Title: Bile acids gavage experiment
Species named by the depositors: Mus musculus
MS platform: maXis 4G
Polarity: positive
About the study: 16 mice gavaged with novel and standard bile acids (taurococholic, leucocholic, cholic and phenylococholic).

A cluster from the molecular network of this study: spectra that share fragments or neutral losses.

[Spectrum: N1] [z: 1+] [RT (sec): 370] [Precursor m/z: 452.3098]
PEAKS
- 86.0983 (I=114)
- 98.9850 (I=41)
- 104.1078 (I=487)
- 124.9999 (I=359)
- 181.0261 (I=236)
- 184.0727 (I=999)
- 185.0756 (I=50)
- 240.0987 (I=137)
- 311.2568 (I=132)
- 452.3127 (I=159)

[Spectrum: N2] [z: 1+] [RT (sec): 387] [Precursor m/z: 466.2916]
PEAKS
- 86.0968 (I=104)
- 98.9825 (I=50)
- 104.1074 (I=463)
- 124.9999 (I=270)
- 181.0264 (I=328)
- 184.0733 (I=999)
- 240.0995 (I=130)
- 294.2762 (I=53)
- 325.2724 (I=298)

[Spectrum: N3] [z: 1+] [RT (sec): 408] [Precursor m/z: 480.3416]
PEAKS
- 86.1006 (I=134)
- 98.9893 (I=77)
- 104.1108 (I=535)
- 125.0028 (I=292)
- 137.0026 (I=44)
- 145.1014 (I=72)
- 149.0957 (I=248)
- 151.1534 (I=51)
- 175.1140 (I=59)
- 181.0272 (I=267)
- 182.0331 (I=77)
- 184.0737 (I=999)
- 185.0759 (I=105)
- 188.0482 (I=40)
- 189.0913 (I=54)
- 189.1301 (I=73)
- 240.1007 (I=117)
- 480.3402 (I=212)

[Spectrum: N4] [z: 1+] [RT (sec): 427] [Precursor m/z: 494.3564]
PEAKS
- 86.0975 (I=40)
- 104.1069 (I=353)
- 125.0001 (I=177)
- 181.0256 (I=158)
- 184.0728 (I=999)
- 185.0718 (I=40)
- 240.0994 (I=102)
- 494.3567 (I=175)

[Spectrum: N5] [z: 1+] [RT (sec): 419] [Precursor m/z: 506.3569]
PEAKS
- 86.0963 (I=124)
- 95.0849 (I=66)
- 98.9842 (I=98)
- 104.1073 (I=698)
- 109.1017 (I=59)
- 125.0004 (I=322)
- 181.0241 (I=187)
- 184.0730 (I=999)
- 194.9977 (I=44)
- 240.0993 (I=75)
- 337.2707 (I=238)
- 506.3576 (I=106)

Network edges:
N4 = N1 +C3H6 (42.0467)
N5 = N4 +C (12.0005)
N4 = N3 +CH2 (14.0148)
N2 = N1 +O -H2 (13.9818)

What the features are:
N4: Main product ions: 240.0994 C8H19NO5P+, 184.0728 C5H15NO4P+, 181.0256 C5H10O5P+, 125.0001 C2H6O4P+, 104.1069 C5H14NO+. C25H53NO6P+; most likely C25H52NO6P as [M+H]+. No structure assigned. Class: Glycerophospholipids.
N1: The ion is C22H47NO6P+. Class: Glycerophospholipids.
N5: [M+H]+ of LPC O-18:2, C26H52NO6P.
N3: C24H51NO6P+; most likely C24H50NO6P as [M+H]+. No structure assigned. Class: Glycerophospholipids.
N2: The ion is C22H45NO7P+.
